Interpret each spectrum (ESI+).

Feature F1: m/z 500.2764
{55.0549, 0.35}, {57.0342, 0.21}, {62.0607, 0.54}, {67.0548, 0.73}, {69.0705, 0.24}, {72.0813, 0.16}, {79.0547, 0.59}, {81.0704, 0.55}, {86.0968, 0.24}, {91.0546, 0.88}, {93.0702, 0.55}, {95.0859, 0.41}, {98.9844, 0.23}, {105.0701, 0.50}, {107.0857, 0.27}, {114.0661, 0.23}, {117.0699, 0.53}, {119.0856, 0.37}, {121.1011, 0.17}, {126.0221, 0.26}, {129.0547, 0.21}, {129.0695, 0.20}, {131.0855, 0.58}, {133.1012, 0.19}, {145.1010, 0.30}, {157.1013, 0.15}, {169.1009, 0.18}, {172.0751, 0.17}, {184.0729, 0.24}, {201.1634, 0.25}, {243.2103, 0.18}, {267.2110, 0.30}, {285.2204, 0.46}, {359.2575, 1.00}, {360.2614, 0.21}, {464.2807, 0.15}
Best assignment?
Ion formula C25H43NO7P+; adduct and structure open. Likely class: Glycerophospholipids. Estimated probability 1.00. Retention 2.7 min.
Peak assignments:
- m/z 55.0549 C4H7+
- m/z 57.0342 C3H5O+
- m/z 62.0607 C2H8NO+
- m/z 67.0548 C5H7+
- m/z 69.0705 C5H9+
- m/z 72.0813 C4H10N+
- m/z 79.0547 C6H7+
- m/z 81.0704 C6H9+
- m/z 86.0968 C5H12N+
- m/z 91.0546 C7H7+
- m/z 93.0702 C7H9+
- m/z 95.0859 C7H11+
- m/z 98.9844 H4O4P+
- m/z 105.0701 C8H9+
- m/z 107.0857 C8H11+
- m/z 117.0699 C9H9+
- m/z 119.0856 C9H11+
- m/z 121.1011 C9H13+
- m/z 129.0547 C6H9O3+
- m/z 129.0695 C10H9+
- m/z 131.0855 C10H11+
- m/z 133.1012 C10H13+
- m/z 145.1010 C11H13+
- m/z 157.1013 C12H13+
- m/z 169.1009 C13H13+
- m/z 184.0729 C5H15NO4P+
- m/z 201.1634 C15H21+
- m/z 243.2103 C18H27+
- m/z 267.2110 C20H27+
- m/z 359.2575 C23H35O3+

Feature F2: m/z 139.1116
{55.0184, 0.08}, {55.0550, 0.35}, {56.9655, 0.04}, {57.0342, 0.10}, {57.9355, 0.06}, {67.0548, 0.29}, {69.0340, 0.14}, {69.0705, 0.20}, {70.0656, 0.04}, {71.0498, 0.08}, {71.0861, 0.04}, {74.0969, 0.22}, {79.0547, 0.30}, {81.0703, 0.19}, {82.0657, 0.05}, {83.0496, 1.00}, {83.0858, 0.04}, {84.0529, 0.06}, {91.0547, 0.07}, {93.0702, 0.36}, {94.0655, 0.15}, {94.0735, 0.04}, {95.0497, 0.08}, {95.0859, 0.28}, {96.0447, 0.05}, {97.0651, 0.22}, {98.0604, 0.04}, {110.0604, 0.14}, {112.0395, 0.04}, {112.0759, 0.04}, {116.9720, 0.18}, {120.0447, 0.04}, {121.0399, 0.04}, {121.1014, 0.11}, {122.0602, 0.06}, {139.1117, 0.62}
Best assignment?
Ion formula C9H15O+; adduct and structure open. Estimated probability 1.00. Retention 2.7 min.
Peak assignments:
- m/z 55.0184 C3H3O+
- m/z 55.0550 C4H7+
- m/z 57.0342 C3H5O+
- m/z 67.0548 C5H7+
- m/z 69.0340 C4H5O+
- m/z 69.0705 C5H9+
- m/z 71.0498 C4H7O+
- m/z 71.0861 C5H11+
- m/z 79.0547 C6H7+
- m/z 81.0703 C6H9+
- m/z 83.0496 C5H7O+
- m/z 91.0547 C7H7+
- m/z 93.0702 C7H9+
- m/z 95.0497 C6H7O+
- m/z 95.0859 C7H11+
- m/z 97.0651 C6H9O+
- m/z 121.1014 C9H13+
- m/z 139.1117 precursor

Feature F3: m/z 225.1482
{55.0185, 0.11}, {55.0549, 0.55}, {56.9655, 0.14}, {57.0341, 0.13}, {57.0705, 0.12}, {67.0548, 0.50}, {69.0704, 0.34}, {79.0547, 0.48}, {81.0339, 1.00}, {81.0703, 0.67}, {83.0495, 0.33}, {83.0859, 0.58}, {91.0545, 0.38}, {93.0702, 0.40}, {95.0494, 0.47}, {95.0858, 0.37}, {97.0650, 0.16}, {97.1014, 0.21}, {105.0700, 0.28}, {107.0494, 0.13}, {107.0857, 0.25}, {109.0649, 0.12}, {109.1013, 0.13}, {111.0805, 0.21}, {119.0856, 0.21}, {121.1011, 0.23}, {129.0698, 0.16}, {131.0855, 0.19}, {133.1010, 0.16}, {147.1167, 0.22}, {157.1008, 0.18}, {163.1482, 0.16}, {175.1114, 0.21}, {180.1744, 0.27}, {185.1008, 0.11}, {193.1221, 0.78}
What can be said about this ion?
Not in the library, but it fragments like FA 18:4;O offset by -68.0626 = -C5H8. (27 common, 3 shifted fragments) So [M+H]+ of C13H20O3. Treat the relationship as a lead only. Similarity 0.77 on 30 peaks. Retention 2.7 min.
Peak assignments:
- m/z 55.0185 C3H3O+
- m/z 55.0549 C4H7+
- m/z 57.0341 C3H5O+
- m/z 67.0548 C5H7+
- m/z 69.0704 C5H9+
- m/z 79.0547 C6H7+
- m/z 81.0339 C5H5O+
- m/z 81.0703 C6H9+
- m/z 83.0495 C5H7O+
- m/z 83.0859 C6H11+
- m/z 91.0545 C7H7+
- m/z 93.0702 C7H9+
- m/z 95.0494 C6H7O+
- m/z 95.0858 C7H11+
- m/z 97.0650 C6H9O+
- m/z 97.1014 C7H13+
- m/z 105.0700 C8H9+
- m/z 107.0494 C7H7O+
- m/z 107.0857 C8H11+
- m/z 109.0649 C7H9O+
- m/z 109.1013 C8H13+
- m/z 111.0805 C7H11O+
- m/z 119.0856 C9H11+
- m/z 121.1011 C9H13+
- m/z 131.0855 C10H11+
- m/z 133.1010 C10H13+
- m/z 147.1167 C11H15+

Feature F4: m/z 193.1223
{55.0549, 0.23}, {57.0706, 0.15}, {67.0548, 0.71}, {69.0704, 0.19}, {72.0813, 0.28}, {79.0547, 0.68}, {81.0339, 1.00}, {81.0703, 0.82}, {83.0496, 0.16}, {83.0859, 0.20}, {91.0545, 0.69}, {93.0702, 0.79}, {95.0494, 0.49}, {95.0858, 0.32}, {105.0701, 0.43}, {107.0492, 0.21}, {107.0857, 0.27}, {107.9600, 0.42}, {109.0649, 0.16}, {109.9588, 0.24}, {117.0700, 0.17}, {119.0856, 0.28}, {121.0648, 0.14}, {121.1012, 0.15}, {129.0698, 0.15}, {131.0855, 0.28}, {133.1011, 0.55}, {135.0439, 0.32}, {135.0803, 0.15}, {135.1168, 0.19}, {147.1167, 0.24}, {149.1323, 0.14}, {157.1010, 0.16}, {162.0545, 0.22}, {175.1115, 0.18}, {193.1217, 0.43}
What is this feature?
Ion formula C12H17O2+; adduct and structure open. Estimated probability 1.00. Retention 2.7 min.
Peak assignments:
- m/z 55.0549 C4H7+
- m/z 57.0706 C4H9+
- m/z 67.0548 C5H7+
- m/z 69.0704 C5H9+
- m/z 79.0547 C6H7+
- m/z 81.0339 C5H5O+
- m/z 81.0703 C6H9+
- m/z 83.0496 C5H7O+
- m/z 83.0859 C6H11+
- m/z 91.0545 C7H7+
- m/z 93.0702 C7H9+
- m/z 95.0494 C6H7O+
- m/z 95.0858 C7H11+
- m/z 105.0701 C8H9+
- m/z 107.0492 C7H7O+
- m/z 107.0857 C8H11+
- m/z 109.0649 C7H9O+
- m/z 117.0700 C9H9+
- m/z 119.0856 C9H11+
- m/z 121.0648 C8H9O+
- m/z 121.1012 C9H13+
- m/z 129.0698 C10H9+
- m/z 131.0855 C10H11+
- m/z 133.1011 C10H13+
- m/z 135.0439 C8H7O2+
- m/z 135.0803 C9H11O+
- m/z 135.1168 C10H15+
- m/z 147.1167 C11H15+
- m/z 149.1323 C11H17+
- m/z 157.1010 C12H13+
- m/z 175.1115 C12H15O+
- m/z 193.1217 precursor

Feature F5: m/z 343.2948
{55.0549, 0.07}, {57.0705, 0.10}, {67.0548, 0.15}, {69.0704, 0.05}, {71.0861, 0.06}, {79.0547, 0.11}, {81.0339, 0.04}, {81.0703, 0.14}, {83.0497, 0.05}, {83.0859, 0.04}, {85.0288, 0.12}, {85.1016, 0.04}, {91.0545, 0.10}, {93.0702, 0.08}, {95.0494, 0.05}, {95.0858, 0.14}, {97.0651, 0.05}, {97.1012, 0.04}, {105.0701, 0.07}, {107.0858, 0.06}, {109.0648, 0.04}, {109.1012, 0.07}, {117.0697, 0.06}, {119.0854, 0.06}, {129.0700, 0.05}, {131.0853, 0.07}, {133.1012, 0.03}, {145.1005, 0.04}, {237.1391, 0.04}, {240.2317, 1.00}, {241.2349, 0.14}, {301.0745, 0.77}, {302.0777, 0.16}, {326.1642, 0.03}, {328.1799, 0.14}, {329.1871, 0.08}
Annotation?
Ion formula C19H39N2O3+; adduct and structure open. Likely class: Carboxylic acids and derivatives. Estimated probability 0.99. Retention 2.7 min.
Peak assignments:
- m/z 55.0549 C4H7+
- m/z 57.0705 C4H9+
- m/z 67.0548 C5H7+
- m/z 69.0704 C5H9+
- m/z 71.0861 C5H11+
- m/z 79.0547 C6H7+
- m/z 81.0339 C5H5O+
- m/z 81.0703 C6H9+
- m/z 83.0497 C5H7O+
- m/z 85.0288 C4H5O2+
- m/z 85.1016 C6H13+
- m/z 91.0545 C7H7+
- m/z 93.0702 C7H9+
- m/z 95.0494 C6H7O+
- m/z 95.0858 C7H11+
- m/z 97.0651 C6H9O+
- m/z 105.0701 C8H9+
- m/z 107.0858 C8H11+
- m/z 109.0648 C7H9O+
- m/z 109.1012 C8H13+
- m/z 117.0697 C9H9+
- m/z 119.0854 C9H11+
- m/z 129.0700 C10H9+
- m/z 131.0853 C10H11+
- m/z 145.1005 C11H13+
- m/z 240.2317 C15H30NO+

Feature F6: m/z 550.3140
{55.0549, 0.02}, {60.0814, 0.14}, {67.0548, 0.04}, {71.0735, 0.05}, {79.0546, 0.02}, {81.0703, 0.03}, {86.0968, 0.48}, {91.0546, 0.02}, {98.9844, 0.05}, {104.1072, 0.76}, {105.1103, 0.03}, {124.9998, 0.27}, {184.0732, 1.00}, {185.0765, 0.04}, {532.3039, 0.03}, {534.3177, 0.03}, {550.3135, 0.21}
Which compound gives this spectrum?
Ion formula C26H49NO9P+; adduct and structure open. Likely class: Glycerophospholipids. Estimated probability 0.93. Retention 2.7 min.
Peak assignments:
- m/z 60.0814 C3H10N+
- m/z 86.0968 C5H12N+
- m/z 98.9844 H4O4P+
- m/z 104.1072 C5H14NO+
- m/z 124.9998 C2H6O4P+
- m/z 184.0732 C5H15NO4P+
- m/z 550.3135 precursor

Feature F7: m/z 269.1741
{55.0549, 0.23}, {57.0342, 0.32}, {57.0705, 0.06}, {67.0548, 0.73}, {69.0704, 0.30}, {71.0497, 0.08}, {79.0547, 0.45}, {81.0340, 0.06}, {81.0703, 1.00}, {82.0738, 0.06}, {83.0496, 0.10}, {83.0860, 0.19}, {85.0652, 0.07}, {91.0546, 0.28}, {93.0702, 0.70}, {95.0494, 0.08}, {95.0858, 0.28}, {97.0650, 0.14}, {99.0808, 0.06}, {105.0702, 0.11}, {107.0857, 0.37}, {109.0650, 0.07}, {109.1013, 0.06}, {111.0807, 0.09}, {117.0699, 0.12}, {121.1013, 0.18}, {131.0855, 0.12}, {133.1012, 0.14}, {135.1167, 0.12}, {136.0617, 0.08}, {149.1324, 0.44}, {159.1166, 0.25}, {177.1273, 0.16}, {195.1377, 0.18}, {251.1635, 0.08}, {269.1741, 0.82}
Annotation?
Ion formula C15H25O4+; adduct and structure open. Estimated probability 1.00. Retention 2.7 min.
Peak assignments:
- m/z 55.0549 C4H7+
- m/z 57.0342 C3H5O+
- m/z 57.0705 C4H9+
- m/z 67.0548 C5H7+
- m/z 69.0704 C5H9+
- m/z 71.0497 C4H7O+
- m/z 79.0547 C6H7+
- m/z 81.0340 C5H5O+
- m/z 81.0703 C6H9+
- m/z 83.0496 C5H7O+
- m/z 83.0860 C6H11+
- m/z 85.0652 C5H9O+
- m/z 91.0546 C7H7+
- m/z 93.0702 C7H9+
- m/z 95.0494 C6H7O+
- m/z 95.0858 C7H11+
- m/z 97.0650 C6H9O+
- m/z 99.0808 C6H11O+
- m/z 105.0702 C8H9+
- m/z 107.0857 C8H11+
- m/z 109.0650 C7H9O+
- m/z 109.1013 C8H13+
- m/z 111.0807 C7H11O+
- m/z 117.0699 C9H9+
- m/z 121.1013 C9H13+
- m/z 131.0855 C10H11+
- m/z 133.1012 C10H13+
- m/z 135.1167 C10H15+
- m/z 149.1324 C11H17+
- m/z 159.1166 C12H15+
- m/z 177.1273 C12H17O+
- m/z 195.1377 C12H19O2+
- m/z 251.1635 C15H23O3+
- m/z 269.1741 precursor

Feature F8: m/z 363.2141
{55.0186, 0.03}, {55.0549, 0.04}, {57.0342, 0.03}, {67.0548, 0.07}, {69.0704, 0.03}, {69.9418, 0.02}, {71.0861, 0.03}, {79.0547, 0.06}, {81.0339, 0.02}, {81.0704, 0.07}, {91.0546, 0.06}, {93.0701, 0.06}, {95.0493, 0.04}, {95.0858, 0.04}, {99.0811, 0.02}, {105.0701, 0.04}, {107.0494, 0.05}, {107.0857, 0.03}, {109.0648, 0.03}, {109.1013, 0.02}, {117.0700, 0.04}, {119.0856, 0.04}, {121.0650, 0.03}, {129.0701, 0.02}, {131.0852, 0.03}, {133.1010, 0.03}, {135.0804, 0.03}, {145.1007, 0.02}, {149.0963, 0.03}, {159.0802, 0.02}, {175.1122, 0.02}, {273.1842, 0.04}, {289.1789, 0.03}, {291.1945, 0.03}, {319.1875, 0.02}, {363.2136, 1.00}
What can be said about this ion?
Level 3: related to the [M+H]+ ion of 4-acetyloxy-8-(3-oxo-2-pent-2-enylcyclopenten-1-yl)octanoic acid, CCC=CCC1=C(CCCCC(CCC(=O)O)OC(C)=O)CCC1=O, with +C (+12.0000 Da). 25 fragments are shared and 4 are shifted. Likely C21H30O5, observed as [M+H]+. The formula is firmer than the structure. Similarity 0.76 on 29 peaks. Retention 2.7 min.
Peak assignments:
- m/z 55.0186 C3H3O+
- m/z 55.0549 C4H7+
- m/z 67.0548 C5H7+
- m/z 69.0704 C5H9+
- m/z 79.0547 C6H7+
- m/z 81.0704 C6H9+
- m/z 91.0546 C7H7+
- m/z 93.0701 C7H9+
- m/z 95.0493 C6H7O+
- m/z 95.0858 C7H11+
- m/z 105.0701 C8H9+
- m/z 107.0494 C7H7O+
- m/z 107.0857 C8H11+
- m/z 109.0648 C7H9O+
- m/z 117.0700 C9H9+
- m/z 119.0856 C9H11+
- m/z 121.0650 C8H9O+
- m/z 129.0701 C10H9+
- m/z 131.0852 C10H11+
- m/z 133.1010 C10H13+
- m/z 135.0804 C9H11O+
- m/z 145.1007 C11H13+
- m/z 149.0963 C10H13O+
- m/z 159.0802 C11H11O+
- m/z 175.1122 C12H15O+
- m/z 363.2136 precursor

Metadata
Species: Mus musculus
Mass spectrometer: Q Exactive Plus
Material: oesophagus
Method: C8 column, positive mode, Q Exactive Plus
Time: 17 days after infection
Treatment: uninfected, no treatment
Health: healthy
Strain: C3H/HeJ
Dataset: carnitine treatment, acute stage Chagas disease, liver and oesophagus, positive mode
